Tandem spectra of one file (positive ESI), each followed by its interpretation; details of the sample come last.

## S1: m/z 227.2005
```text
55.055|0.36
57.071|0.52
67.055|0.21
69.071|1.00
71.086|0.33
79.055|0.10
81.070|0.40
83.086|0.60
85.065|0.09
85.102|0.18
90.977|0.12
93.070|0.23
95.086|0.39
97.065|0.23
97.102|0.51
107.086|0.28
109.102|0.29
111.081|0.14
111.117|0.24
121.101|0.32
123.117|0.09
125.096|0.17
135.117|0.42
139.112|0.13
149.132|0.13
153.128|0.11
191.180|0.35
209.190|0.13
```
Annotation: Peaks explained: 97.102 C7H13+, 83.086 C6H11+, 69.071 C5H9+, 57.071 C4H9+. The ion is C14H27O2+. (p = 1.00). tR 11.6 min.

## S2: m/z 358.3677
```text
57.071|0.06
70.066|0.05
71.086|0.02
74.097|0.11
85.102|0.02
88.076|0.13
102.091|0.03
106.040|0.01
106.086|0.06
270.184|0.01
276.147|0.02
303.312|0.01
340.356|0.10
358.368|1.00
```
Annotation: Main product ions: 71.086 C5H11+, 57.071 C4H9+. The ion is C22H48NO2+. (p = 1.00). tR 11.2 min.

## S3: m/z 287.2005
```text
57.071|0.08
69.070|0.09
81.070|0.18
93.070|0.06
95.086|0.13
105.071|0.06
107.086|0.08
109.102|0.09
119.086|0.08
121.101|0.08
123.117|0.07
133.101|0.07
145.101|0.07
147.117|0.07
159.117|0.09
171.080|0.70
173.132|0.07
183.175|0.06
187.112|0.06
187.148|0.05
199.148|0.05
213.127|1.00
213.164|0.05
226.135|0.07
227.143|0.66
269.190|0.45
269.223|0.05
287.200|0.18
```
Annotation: Main product ions: 227.143 C16H19O+, 213.127 C15H17O+, 171.080 C12H11O+. C19H27O2+; most likely C19H26O2 as [M+H]+. No structure assigned. (p = 0.81). tR 11.5 min.
Structure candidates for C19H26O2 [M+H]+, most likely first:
  1,12-dihydroxy-20-norabieta-5(10),8,11,13-tetraene, CC(C)c1cc2c(cc1O)C1=C(CC2)C(C)(C)CCC1O 9%
  COc1cc2c(cc1C(C)C)C=C1C(C)(O)CCCC12C 4%
  not listed 87%

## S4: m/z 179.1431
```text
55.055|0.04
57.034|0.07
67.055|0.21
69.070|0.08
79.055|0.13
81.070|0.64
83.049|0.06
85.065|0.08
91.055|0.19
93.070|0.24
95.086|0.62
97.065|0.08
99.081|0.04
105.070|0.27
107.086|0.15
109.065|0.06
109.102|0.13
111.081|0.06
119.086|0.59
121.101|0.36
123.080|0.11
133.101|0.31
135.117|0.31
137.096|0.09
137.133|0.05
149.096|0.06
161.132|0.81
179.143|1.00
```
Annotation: Fragment formulas: 161.132 C12H17+, 119.086 C9H11+, 95.086 C7H11+, 81.070 C6H9+. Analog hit: 10-Hydroxydecanoic acid | O=C(O)CCCCCCCCCO | [M+H-2H2O]+ | delta +26.0157 | +C2H2. 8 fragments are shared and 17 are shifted. That gives C12H19O+. Reads as C2H2 more (two carbons and a double bond). The scaffold is a hypothesis. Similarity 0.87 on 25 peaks. tR 11.2 min.

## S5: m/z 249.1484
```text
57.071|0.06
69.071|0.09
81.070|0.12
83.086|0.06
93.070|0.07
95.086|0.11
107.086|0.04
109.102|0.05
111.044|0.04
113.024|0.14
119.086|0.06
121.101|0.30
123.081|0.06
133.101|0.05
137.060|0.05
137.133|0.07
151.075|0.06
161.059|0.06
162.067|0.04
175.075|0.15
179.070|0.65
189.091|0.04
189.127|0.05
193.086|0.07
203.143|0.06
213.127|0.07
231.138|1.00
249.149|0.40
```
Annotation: Main product ions: 231.138 C15H19O2+, 179.070 C10H11O3+, 121.101 C9H13+. C15H21O3+; most likely C15H20O3 as [M+H]+. No structure assigned. (p = 0.77). tR 11.1 min.

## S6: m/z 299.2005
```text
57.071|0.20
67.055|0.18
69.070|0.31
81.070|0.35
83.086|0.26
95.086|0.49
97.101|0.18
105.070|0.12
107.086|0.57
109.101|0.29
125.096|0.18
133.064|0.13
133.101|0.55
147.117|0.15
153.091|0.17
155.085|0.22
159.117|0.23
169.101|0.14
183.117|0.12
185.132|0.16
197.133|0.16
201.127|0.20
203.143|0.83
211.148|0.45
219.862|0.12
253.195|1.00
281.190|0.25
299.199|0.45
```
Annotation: The ion is C20H27O2+. (p = 0.99). tR 11.3 min.
Structure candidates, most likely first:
  CC(C)c1ccc2c(c1)C(O)CC1C(C)(C(=O)O)CCCC21C as [M+H-H2O]+ 7%
  CC(C)c1ccc2c(c1)CC=C1C(C)(C(=O)O)CCCC12C as [M+H]+ 5%
  CC(C)c1ccc2c(c1)CC1OC(=O)C3(C)CCCC2(C)C13 as [M+H]+ 4%
  not listed 84%

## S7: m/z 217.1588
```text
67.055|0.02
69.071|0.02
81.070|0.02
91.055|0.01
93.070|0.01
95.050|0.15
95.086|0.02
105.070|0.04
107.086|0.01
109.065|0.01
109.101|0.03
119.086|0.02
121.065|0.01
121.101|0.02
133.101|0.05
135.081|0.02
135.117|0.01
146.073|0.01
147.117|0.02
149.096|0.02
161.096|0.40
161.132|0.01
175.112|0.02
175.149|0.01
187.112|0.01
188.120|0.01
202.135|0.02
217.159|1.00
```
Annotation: Fragment formulas: 161.096 C11H13O+, 133.101 C10H13+, 105.070 C8H9+, 95.050 C6H7O+. The ion is C15H21O+. (p = 1.00). tR 11.7 min.

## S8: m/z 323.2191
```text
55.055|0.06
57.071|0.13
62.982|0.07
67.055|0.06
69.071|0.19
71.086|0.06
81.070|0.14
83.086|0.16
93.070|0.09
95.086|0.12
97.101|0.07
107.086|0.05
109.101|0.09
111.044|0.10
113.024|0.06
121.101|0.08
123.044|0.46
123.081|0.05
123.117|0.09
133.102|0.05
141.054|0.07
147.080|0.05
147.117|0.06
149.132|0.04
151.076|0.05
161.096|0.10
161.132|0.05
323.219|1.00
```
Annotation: The ion is C17H32NaO4+. Another ion of the same compound would help confirm this. (p = 0.98). tR 11.5 min.

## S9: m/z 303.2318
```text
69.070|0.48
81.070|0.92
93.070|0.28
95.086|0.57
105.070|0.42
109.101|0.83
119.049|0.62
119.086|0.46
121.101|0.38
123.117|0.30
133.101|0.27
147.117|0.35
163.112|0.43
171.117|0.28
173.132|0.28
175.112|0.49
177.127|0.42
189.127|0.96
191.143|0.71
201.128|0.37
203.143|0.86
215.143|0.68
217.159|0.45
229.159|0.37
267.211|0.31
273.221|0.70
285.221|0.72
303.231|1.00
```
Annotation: Peaks explained: 203.143 C14H19O+, 189.127 C13H17O+, 109.101 C8H13+, 81.070 C6H9+. The ion is C20H31O2+. (p = 1.00). tR 11.3 min.

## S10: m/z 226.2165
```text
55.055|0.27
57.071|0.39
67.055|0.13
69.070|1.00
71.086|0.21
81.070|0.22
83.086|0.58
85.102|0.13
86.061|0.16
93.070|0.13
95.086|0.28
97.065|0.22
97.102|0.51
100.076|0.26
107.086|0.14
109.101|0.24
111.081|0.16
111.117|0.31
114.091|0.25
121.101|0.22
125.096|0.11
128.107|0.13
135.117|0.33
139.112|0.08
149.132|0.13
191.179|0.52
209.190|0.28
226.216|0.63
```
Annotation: Assigned ions: 191.179 C14H23+, 97.102 C7H13+, 83.086 C6H11+, 69.070 C5H9+. The ion is C14H28NO+. Class: Fatty Acyls. (p = 1.00). tR 11.6 min.

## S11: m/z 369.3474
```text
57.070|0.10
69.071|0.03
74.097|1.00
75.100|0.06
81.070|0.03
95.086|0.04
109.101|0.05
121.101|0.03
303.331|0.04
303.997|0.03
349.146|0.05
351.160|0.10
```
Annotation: Assigned ions: 109.101 C8H13+, 95.086 C7H11+, 74.097 C4H12N+, 57.070 C4H9+. The ion is C22H45N2O2+. (p = 0.96). tR 11.1 min.

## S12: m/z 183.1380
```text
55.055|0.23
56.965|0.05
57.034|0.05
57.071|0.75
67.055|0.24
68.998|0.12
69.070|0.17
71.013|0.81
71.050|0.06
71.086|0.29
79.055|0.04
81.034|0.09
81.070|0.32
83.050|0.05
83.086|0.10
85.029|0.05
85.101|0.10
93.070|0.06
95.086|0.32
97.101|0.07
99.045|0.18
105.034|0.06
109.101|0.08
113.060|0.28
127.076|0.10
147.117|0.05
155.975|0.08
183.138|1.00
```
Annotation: Fragments: 95.086 C7H11+, 81.070 C6H9+, 71.013 C3H3O2+, 57.071 C4H9+. C11H19O2+; most likely C11H18O2 as [M+H]+. No structure assigned. (p = 0.94). tR 11.6 min.
Structure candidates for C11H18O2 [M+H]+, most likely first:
  2-hexyl-2,3-dihydropyran-4-one, CCCCCCC1CC(=O)C=CO1 18%
  4-hexyl-3-hydroxycyclopent-2-en-1-one, CCCCCCC1CC(=O)C=C1O 4%
  3-methyl-2-pentyl-2,3-dihydropyran-4-one, CCCCCC1OC=CC(=O)C1C 4%
  2-methyl-2-pentyl-3H-pyran-4-one, CCCCCC1(C)CC(=O)C=CO1 4%
  not listed 70%

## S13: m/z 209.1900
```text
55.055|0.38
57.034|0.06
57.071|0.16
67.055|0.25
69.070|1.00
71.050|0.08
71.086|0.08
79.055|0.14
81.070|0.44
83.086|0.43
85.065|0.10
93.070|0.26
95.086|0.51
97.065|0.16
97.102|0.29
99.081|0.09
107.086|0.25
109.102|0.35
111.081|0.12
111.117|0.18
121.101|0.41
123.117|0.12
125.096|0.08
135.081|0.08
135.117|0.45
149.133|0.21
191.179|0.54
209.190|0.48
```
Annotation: Fragment formulas: 191.179 C14H23+, 69.070 C5H9+. The ion is C14H25O+. Class: Fatty Acyls. (p = 1.00). tR 11.6 min.

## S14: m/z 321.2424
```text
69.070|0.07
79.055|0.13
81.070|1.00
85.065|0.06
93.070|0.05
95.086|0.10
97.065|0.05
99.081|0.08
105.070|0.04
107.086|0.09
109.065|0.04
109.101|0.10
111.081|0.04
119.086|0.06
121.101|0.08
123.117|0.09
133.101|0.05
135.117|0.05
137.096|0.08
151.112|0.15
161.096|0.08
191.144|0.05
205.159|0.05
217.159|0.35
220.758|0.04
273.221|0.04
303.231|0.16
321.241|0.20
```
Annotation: Main product ions: 217.159 C15H21O+, 151.112 C10H15O+, 109.101 C8H13+, 95.086 C7H11+, 81.070 C6H9+, 79.055 C6H7+. C20H33O3+; most likely C20H32O3 as [M+H]+. No structure assigned. (p = 0.82). tR 11.2 min.

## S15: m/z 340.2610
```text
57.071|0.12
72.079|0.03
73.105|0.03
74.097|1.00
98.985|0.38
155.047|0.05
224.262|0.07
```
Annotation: Not annotated. tR 11.5 min.

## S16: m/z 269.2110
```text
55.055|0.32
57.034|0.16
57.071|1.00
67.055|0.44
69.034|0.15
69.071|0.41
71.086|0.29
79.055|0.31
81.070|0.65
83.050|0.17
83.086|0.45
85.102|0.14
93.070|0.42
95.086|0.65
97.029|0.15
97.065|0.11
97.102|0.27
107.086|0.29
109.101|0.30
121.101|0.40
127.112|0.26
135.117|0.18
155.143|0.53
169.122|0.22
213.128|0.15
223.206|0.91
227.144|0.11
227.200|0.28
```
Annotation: Assigned ions: 223.206 C15H27O+, 57.071 C4H9+. The ion is C16H29O3+. (p = 0.98). tR 11.6 min.

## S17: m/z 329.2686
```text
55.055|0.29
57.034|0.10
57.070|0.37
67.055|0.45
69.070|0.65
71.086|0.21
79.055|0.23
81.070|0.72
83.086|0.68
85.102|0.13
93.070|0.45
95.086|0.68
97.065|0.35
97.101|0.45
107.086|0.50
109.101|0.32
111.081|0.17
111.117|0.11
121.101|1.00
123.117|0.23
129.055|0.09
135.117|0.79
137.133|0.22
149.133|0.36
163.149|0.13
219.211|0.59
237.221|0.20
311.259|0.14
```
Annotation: Fragments: 135.117 C10H15+, 121.101 C9H13+, 95.086 C7H11+, 81.070 C6H9+. [M+H]+ of MG 16:1, C19H36O4. (p = 0.98). tR 11.4 min.

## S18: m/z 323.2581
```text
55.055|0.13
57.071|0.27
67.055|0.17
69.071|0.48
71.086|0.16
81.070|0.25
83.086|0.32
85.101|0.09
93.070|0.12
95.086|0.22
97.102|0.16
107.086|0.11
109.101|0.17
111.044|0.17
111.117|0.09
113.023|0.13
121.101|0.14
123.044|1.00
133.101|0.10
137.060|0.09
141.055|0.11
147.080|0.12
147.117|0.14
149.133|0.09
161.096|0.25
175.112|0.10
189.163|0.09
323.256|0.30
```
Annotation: Peaks explained: 123.044 C7H7O2+, 83.086 C6H11+, 69.071 C5H9+. The ion is C20H35O3+. (p = 1.00). tR 11.5 min.

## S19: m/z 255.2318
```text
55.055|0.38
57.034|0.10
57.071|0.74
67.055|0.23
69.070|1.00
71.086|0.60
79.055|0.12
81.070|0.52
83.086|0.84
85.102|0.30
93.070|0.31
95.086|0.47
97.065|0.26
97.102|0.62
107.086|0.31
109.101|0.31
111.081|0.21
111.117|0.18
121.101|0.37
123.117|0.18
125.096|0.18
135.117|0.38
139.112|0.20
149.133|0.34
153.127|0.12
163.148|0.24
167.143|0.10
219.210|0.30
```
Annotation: Fragments: 83.086 C6H11+, 69.070 C5H9+. The ion is C16H31O2+. Class: Fatty Acyls. (p = 1.00). tR 11.5 min.

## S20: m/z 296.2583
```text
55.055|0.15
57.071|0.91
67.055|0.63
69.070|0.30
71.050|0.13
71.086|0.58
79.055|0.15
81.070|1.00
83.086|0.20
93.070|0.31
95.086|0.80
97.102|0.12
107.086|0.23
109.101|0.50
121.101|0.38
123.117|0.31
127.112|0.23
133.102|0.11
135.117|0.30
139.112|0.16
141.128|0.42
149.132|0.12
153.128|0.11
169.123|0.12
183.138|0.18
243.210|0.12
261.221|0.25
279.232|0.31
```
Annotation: The ion is C18H34NO2+. (p = 1.00). tR 11.5 min.

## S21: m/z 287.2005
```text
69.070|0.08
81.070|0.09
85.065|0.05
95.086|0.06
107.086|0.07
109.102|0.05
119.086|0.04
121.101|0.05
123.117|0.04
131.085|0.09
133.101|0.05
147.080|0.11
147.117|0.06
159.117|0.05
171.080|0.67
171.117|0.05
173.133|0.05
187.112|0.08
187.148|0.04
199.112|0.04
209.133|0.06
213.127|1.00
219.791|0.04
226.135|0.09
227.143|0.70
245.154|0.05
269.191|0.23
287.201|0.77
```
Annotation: Main product ions: 227.143 C16H19O+, 213.127 C15H17O+. The ion is C19H27O2+. (p = 1.00). tR 11.2 min.

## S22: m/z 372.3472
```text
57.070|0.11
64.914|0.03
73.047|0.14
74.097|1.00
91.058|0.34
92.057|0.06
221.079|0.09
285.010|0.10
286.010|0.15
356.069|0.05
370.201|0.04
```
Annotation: Main product ions: 74.097 C4H12N+, 57.070 C4H9+. The ion is C22H46NO3+. (p = 0.96). tR 11.5 min.

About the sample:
Organism or sample type: Mastigocladus laminosus SAG 4.840
Instrument: Q Exactive HF
Study design: Twenty cyanobacterial strains were grown in shaking flasks to build reference metabolomes for microbeMASST. Supernatants were extracted by solid phase extraction and cell pellets with 80% methanol, so each strain is measured in two extract types.
Material: culture supernatant
Extract: solid phase extraction
Setting: shaking flask culture
Dataset: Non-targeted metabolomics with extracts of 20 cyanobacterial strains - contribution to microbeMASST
